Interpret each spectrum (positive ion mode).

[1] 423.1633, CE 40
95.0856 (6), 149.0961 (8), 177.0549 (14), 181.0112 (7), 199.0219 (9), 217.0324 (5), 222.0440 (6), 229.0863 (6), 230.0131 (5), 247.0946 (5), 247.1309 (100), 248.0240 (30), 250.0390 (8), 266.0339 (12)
Likely formula C19H28O9 ([M+Na]+, ion C19H28NaO9+). (p = 0.90).
Peaks:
  m/z 247.1309 C13H20NaO3+
  m/z 247.0946 C12H16NaO4+
  m/z 229.0863 C14H13O3+
  m/z 217.0324 C6H10NaO7+
  m/z 199.0219 C6H8NaO6+
  m/z 181.0112 C6H6NaO5+
  m/z 177.0549 C10H9O3+
  m/z 149.0961 C10H13O+
  m/z 95.0856 C7H11+

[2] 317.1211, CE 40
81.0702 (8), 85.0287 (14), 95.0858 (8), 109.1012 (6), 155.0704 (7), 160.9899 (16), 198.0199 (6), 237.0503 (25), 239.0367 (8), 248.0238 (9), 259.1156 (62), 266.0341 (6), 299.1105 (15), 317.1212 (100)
Likely formula C12H22O8 ([M+Na]+, ion C12H22NaO8+). (p = 0.92).
Peaks:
  m/z 317.1212 precursor
  m/z 299.1105 C12H20NaO7+
  m/z 259.1156 C10H20NaO6+
  m/z 155.0704 C8H11O3+
  m/z 109.1012 C8H13+
  m/z 95.0858 C7H11+
  m/z 85.0287 C4H5O2+
  m/z 81.0702 C6H9+

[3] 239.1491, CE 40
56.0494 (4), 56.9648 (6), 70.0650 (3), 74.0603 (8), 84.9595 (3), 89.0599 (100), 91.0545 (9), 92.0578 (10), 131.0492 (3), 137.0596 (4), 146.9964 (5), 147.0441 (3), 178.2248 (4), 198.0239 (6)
Likely formula C10H22O6 ([M+H]+, ion C10H23O6+). (p = 0.98).
Peaks:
  m/z 91.0545 C7H7+
  m/z 89.0599 C4H9O2+
Possible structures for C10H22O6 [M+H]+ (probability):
  pentaethylene glycol, OCCOCCOCCOCCOCCO: 0.43
  not listed: 0.57

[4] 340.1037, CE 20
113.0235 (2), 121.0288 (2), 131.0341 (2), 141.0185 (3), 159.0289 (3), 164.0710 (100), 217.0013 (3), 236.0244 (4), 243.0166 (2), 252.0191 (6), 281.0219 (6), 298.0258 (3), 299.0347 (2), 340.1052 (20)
Likely formula C15H17NO8 ([M+H]+, ion C15H18NO8+). (p = 0.94).
Peaks:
  m/z 340.1052 precursor
  m/z 164.0710 C9H10NO2+
Possible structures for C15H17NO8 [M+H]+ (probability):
  O=C1CCc2cc(OC3OC(C(=O)O)C(O)C(O)C3O)ccc2N1: 0.29
  C=CC(=O)Nc1ccc(OC2OC(C(=O)O)C(O)C(O)C2O)cc1: 0.04
  5-Hydroxy-6-methoxyindole glucuronide, COc1cc2[nH]ccc2cc1OC1OC(C(=O)O)C(O)C(O)C1O: 0.04
  not listed: 0.63

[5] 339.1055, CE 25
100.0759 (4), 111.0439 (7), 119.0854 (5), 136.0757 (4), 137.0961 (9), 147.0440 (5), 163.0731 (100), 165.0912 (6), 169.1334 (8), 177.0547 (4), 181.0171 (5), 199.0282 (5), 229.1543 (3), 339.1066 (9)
Likely formula C14H20O8 ([M+Na]+, ion C14H20NaO8+). (p = 0.95).
Peaks:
  m/z 339.1066 precursor
  m/z 165.0912 C10H13O2+
  m/z 163.0731 C8H12NaO2+
  m/z 147.0440 C9H7O2+
  m/z 137.0961 C9H13O+
  m/z 119.0854 C9H11+
  m/z 111.0439 C6H7O2+

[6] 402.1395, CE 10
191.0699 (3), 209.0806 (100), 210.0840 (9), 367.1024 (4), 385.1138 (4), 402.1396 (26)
Likely formula C17H20O10 ([M+NH4]+, ion C17H24NO10+). (p = 0.99).
Peaks:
  m/z 402.1396 precursor
  m/z 209.0806 C11H13O4+

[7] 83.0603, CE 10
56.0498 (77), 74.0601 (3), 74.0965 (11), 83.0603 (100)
Likely formula C4H6N2 ([M+H]+, ion C4H7N2+). (p = 0.91).
Peaks:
  m/z 83.0603 precursor
  m/z 56.0498 C3H6N+
Possible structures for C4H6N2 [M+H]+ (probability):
  Fomepizole, Cc1cn[nH]c1: 0.44
  4-methylimidazole, Cc1cnc[nH]1: 0.04
  not listed: 0.52

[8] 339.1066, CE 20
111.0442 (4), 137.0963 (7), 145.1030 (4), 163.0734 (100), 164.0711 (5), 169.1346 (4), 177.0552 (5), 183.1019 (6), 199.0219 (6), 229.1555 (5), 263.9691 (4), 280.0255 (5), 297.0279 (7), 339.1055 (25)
Likely formula C14H20O8 ([M+Na]+, ion C14H20NaO8+). (p = 0.95).
Peaks:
  m/z 339.1055 precursor
  m/z 199.0219 C6H8NaO6+
  m/z 183.1019 C10H15O3+
  m/z 177.0552 C10H9O3+
  m/z 163.0734 C8H12NaO2+
  m/z 137.0963 C9H13O+
  m/z 111.0442 C6H7O2+

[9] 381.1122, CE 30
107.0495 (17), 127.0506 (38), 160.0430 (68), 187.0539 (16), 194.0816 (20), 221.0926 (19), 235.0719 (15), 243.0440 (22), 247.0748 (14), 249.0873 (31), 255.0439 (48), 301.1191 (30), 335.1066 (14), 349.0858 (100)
Likely formula C17H20N2O6S ([M+H]+, ion C17H21N2O6S+). Likely class: Peptidomimetics. (p = 0.97).
Peaks:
  m/z 349.0858 C16H17N2O5S+
  m/z 335.1066 C16H19N2O4S+
  m/z 301.1191 C16H17N2O4+
  m/z 255.0439 C10H11N2O4S+
  m/z 249.0873 C12H13N2O4+
  m/z 247.0748 C9H15N2O4S+
  m/z 243.0440 C9H11N2O4S+
  m/z 235.0719 C11H11N2O4+
  m/z 221.0926 C11H13N2O3+
  m/z 194.0816 C10H12NO3+
  m/z 160.0430 C6H10NO2S+
  m/z 127.0506 C5H7N2O2+
  m/z 107.0495 C7H7O+
Possible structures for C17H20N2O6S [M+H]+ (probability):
  COC1(NC(=O)COc2ccccc2)C(=O)N2C(C(=O)O)C(C)(C)SC21: 0.13
  not listed: 0.87

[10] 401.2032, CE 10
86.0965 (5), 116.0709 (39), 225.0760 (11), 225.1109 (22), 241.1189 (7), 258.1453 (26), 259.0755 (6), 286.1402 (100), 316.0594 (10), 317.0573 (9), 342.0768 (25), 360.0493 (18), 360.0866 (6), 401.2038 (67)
Likely formula C17H28N4O7 ([M+H]+, ion C17H29N4O7+). (p = 0.93).
Peaks:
  m/z 401.2038 precursor
  m/z 286.1402 C12H20N3O5+
  m/z 258.1453 C11H20N3O4+
  m/z 241.1189 C11H17N2O4+
  m/z 225.1109 C10H15N3O3+•
  m/z 225.0760 C11H13O5+
  m/z 116.0709 C5H10NO2+
  m/z 86.0965 C5H12N+

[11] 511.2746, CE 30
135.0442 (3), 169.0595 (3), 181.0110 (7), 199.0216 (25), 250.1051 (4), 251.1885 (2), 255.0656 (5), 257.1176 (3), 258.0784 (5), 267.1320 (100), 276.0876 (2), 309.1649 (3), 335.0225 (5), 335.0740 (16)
The ion is C22H40N4NaO8+. Likely class: Carboxylic acids and derivatives. (p = 0.98).
Peaks:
  m/z 267.1320 C11H20N2NaO4+
  m/z 255.0656 C15H11O4+
  m/z 199.0216 C6H8NaO6+
  m/z 181.0110 C6H6NaO5+

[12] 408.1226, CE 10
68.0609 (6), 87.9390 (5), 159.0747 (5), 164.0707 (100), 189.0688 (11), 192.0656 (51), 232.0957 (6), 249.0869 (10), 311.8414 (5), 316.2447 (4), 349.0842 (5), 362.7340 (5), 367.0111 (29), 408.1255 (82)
Likely formula C18H21N3O6S ([M+H]+, ion C18H22N3O6S+). Likely class: Peptidomimetics. (p = 0.97).
Peaks:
  m/z 408.1255 precursor
  m/z 249.0869 C12H13N2O4+
  m/z 192.0656 C10H10NO3+
  m/z 189.0688 C7H13N2O2S+
  m/z 164.0707 C9H10NO2+
Possible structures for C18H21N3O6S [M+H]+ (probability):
  CC(=O)NC(C(=O)NC1C(=O)N2C1SC(C)(C)C2C(=O)O)c1ccc(O)cc1 (in silico): 0.09
  CC(=O)Oc1ccc(C(N)C(=O)NC2C(=O)N3C2SC(C)(C)C3C(=O)O)cc1: 0.05
  not listed: 0.86

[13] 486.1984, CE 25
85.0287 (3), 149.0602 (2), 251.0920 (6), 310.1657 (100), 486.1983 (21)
Likely formula C22H31NO11 ([M+H]+, ion C22H32NO11+). (p = 0.93).
Peaks:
  m/z 486.1983 precursor
  m/z 310.1657 C16H24NO5+
  m/z 251.0920 C13H15O5+
Possible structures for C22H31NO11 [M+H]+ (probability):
  C[N+](C)(C)CC(CC(=O)[O-])OC(=O)CCc1cccc(OC2OC(C(=O)O)C(O)C(O)C2O)c1 (in silico): 0.15
  C[N+](C)(C)CC(CC(=O)[O-])OC(=O)CCc1ccccc1OC1OC(C(=O)O)C(O)C(O)C1O (in silico): 0.04
  not listed: 0.81

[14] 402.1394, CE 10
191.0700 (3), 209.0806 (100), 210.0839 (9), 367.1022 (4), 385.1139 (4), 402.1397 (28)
Likely formula C17H20O10 ([M+NH4]+, ion C17H24NO10+). (p = 0.99).
Peaks:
  m/z 402.1397 precursor
  m/z 209.0806 C11H13O4+

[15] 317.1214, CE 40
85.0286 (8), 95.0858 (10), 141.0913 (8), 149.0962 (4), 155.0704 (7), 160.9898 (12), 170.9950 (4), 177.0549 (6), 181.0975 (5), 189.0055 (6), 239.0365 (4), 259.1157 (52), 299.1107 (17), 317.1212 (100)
Likely formula C12H22O8 ([M+Na]+, ion C12H22NaO8+). (p = 0.92).
Peaks:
  m/z 317.1212 precursor
  m/z 299.1107 C12H20NaO7+
  m/z 259.1157 C10H20NaO6+
  m/z 177.0549 C10H9O3+
  m/z 155.0704 C8H11O3+
  m/z 149.0962 C10H13O+
  m/z 141.0913 C8H13O2+
  m/z 95.0858 C7H11+
  m/z 85.0286 C4H5O2+

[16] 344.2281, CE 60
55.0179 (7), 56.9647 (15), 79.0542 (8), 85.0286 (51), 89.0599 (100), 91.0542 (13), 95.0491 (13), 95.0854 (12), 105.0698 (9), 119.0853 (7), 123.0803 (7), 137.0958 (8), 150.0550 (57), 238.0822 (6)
The ion is C14H34NO8+. Likely class: Organooxygen compounds. (p = 0.99).
Peaks:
  m/z 150.0550 C8H8NO2+
  m/z 137.0958 C9H13O+
  m/z 123.0803 C8H11O+
  m/z 119.0853 C9H11+
  m/z 105.0698 C8H9+
  m/z 95.0854 C7H11+
  m/z 95.0491 C6H7O+
  m/z 91.0542 C7H7+
  m/z 89.0599 C4H9O2+
  m/z 85.0286 C4H5O2+
  m/z 79.0542 C6H7+
  m/z 55.0179 C3H3O+

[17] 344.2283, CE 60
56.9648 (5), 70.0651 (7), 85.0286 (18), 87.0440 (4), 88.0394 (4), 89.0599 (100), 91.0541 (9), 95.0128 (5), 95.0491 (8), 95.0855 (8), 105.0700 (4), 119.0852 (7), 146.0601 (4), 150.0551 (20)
The ion is C14H34NO8+. (p = 0.99).
Peaks:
  m/z 150.0551 C8H8NO2+
  m/z 119.0852 C9H11+
  m/z 105.0700 C8H9+
  m/z 95.0855 C7H11+
  m/z 95.0491 C6H7O+
  m/z 95.0128 C5H3O2+
  m/z 91.0541 C7H7+
  m/z 89.0599 C4H9O2+
  m/z 87.0440 C4H7O2+
  m/z 85.0286 C4H5O2+

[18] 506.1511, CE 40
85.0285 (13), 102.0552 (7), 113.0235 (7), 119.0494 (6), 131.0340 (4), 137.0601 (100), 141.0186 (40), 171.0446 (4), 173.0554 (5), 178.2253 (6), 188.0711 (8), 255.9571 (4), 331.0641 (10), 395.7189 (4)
Likely formula C20H24O14 ([M+NH4]+, ion C20H28NO14+). Likely class: Organooxygen compounds. (p = 0.96).
Peaks:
  m/z 188.0711 C11H10NO2+
  m/z 171.0446 C11H7O2+
  m/z 141.0186 C6H5O4+
  m/z 137.0601 C8H9O2+
  m/z 131.0340 C5H7O4+
  m/z 119.0494 C8H7O+
  m/z 113.0235 C5H5O3+
  m/z 85.0285 C4H5O2+

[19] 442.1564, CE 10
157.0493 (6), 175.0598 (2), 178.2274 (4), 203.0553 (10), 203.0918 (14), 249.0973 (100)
Likely formula C16H24O13 ([M+NH4]+, ion C16H28NO13+). (p = 0.99).
Peaks:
  m/z 249.0973 C10H17O7+
  m/z 203.0918 C9H15O5+
  m/z 203.0553 C8H11O6+
  m/z 157.0493 C7H9O4+

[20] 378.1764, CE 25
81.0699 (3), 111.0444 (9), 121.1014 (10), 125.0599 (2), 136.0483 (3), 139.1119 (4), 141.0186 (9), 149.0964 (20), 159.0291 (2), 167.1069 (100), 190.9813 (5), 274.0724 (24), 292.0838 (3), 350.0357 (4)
Likely formula C16H24O9 ([M+NH4]+, ion C16H28NO9+). (p = 0.95).
Peaks:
  m/z 167.1069 C10H15O2+
  m/z 149.0964 C10H13O+
  m/z 141.0186 C6H5O4+
  m/z 121.1014 C9H13+
  m/z 111.0444 C6H7O2+

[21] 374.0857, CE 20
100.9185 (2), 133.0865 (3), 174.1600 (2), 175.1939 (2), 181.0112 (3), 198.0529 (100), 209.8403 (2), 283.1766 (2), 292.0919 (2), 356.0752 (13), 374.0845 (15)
Likely formula C16H17NO8 ([M+Na]+, ion C16H17NNaO8+). (p = 0.92).
Peaks:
  m/z 374.0845 precursor
  m/z 356.0752 C16H15NNaO7+
  m/z 198.0529 C10H9NNaO2+

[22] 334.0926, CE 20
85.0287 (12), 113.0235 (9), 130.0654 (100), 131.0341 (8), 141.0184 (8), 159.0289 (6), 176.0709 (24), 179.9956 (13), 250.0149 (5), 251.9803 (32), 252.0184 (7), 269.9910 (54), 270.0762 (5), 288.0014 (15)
The ion is C16H16NO7+. (p = 0.97).
Peaks:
  m/z 270.0762 C15H12NO4+
  m/z 176.0709 C10H10NO2+
  m/z 159.0289 C6H7O5+
  m/z 141.0184 C6H5O4+
  m/z 131.0341 C5H7O4+
  m/z 130.0654 C9H8N+
  m/z 113.0235 C5H5O3+
  m/z 85.0287 C4H5O2+

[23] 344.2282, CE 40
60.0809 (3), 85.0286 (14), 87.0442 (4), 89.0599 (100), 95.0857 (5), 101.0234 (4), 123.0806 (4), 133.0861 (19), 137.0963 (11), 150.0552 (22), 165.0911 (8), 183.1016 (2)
The ion is C14H34NO8+. Likely class: Organooxygen compounds. (p = 0.99).
Peaks:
  m/z 165.0911 C10H13O2+
  m/z 150.0552 C8H8NO2+
  m/z 137.0963 C9H13O+
  m/z 133.0861 C6H13O3+
  m/z 123.0806 C8H11O+
  m/z 101.0234 C4H5O3+
  m/z 95.0857 C7H11+
  m/z 89.0599 C4H9O2+
  m/z 85.0286 C4H5O2+

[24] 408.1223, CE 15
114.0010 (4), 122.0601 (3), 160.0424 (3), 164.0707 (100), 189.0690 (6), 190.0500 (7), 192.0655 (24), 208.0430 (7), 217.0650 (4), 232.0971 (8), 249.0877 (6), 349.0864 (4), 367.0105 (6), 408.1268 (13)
Likely formula C18H21N3O6S ([M+H]+, ion C18H22N3O6S+). Likely class: Peptidomimetics. (p = 1.00).
Peaks:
  m/z 408.1268 precursor
  m/z 249.0877 C12H13N2O4+
  m/z 232.0971 C13H14NO3+
  m/z 208.0430 C10H10NO2S+
  m/z 192.0655 C10H10NO3+
  m/z 190.0500 C10H8NO3+
  m/z 189.0690 C7H13N2O2S+
  m/z 164.0707 C9H10NO2+
Possible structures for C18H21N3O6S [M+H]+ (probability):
  CC(=O)NC(C(=O)NC1C(=O)N2C1SC(C)(C)C2C(=O)O)c1ccc(O)cc1 (in silico): 0.09
  CC(=O)Oc1ccc(C(N)C(=O)NC2C(=O)N3C2SC(C)(C)C3C(=O)O)cc1: 0.05
  not listed: 0.86

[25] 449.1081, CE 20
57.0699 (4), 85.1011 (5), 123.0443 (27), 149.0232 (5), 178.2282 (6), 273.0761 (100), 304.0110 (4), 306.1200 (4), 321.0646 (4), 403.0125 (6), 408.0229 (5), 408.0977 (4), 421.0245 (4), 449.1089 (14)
The ion is C21H21O11+. (p = 0.97).
Peaks:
  m/z 449.1089 precursor
  m/z 273.0761 C15H13O5+
  m/z 149.0232 C8H5O3+
  m/z 123.0443 C7H7O2+
  m/z 85.1011 C6H13+

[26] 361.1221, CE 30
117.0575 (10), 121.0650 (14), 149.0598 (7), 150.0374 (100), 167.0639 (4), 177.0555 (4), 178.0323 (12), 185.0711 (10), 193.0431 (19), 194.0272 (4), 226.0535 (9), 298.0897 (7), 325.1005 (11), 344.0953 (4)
Likely formula C18H20N2O4S ([M+H]+, ion C18H21N2O4S+). Likely class: Benzothiazepines. (p = 0.93).
Peaks:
  m/z 325.1005 C18H17N2O2S+
  m/z 298.0897 C17H16NO2S+
  m/z 226.0535 C10H12NO3S+
  m/z 194.0272 C9H8NO2S+
  m/z 193.0431 C9H9N2OS+
  m/z 185.0711 C11H9N2O+
  m/z 178.0323 C9H8NOS+
  m/z 177.0555 C10H9O3+
  m/z 167.0639 C8H11N2S+
  m/z 150.0374 C8H8NS+
  m/z 149.0598 C9H9O2+
  m/z 121.0650 C8H9O+

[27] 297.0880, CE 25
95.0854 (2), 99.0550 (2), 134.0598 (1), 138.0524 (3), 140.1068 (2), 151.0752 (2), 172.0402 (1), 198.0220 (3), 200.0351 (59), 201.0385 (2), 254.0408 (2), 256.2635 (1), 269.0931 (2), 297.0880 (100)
Likely formula C11H18N2O4S ([M+Na]+, ion C11H18N2NaO4S+). (p = 0.95).
Peaks:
  m/z 297.0880 precursor
  m/z 200.0351 C6H11NNaO3S+
  m/z 198.0220 C8H8NO3S+
  m/z 138.0524 C5H9NNaO2+
Possible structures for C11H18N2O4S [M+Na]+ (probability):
  CSCCC(NC=O)C(=O)N1CCCC1C(=O)O (in silico): 0.22
  not listed: 0.78

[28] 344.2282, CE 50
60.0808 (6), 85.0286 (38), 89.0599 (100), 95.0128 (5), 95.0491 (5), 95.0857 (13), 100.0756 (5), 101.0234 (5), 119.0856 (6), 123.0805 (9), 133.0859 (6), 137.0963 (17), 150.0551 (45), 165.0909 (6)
The ion is C14H34NO8+. Likely class: Organooxygen compounds. (p = 0.99).
Peaks:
  m/z 165.0909 C10H13O2+
  m/z 150.0551 C8H8NO2+
  m/z 137.0963 C9H13O+
  m/z 133.0859 C6H13O3+
  m/z 123.0805 C8H11O+
  m/z 119.0856 C9H11+
  m/z 101.0234 C4H5O3+
  m/z 95.0857 C7H11+
  m/z 95.0491 C6H7O+
  m/z 95.0128 C5H3O2+
  m/z 89.0599 C4H9O2+
  m/z 85.0286 C4H5O2+

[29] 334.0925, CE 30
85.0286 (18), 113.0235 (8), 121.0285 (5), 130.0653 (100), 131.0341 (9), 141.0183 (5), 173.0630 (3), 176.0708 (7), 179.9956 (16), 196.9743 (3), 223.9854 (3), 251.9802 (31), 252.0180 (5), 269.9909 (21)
The ion is C16H16NO7+. (p = 0.97).
Peaks:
  m/z 176.0708 C10H10NO2+
  m/z 141.0183 C6H5O4+
  m/z 131.0341 C5H7O4+
  m/z 130.0653 C9H8N+
  m/z 121.0285 C7H5O2+
  m/z 113.0235 C5H5O3+
  m/z 85.0286 C4H5O2+

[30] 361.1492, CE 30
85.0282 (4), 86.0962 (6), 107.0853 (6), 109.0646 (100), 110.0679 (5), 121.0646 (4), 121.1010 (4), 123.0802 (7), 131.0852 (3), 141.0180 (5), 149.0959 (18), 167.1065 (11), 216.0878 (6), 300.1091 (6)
Likely formula C16H24O9 ([M+H]+, ion C16H25O9+). (p = 0.94).
Peaks:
  m/z 167.1065 C10H15O2+
  m/z 149.0959 C10H13O+
  m/z 141.0180 C6H5O4+
  m/z 123.0802 C8H11O+
  m/z 121.1010 C9H13+
  m/z 121.0646 C8H9O+
  m/z 109.0646 C7H9O+
  m/z 107.0853 C8H11+

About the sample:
Study organism: Homo sapiens
Data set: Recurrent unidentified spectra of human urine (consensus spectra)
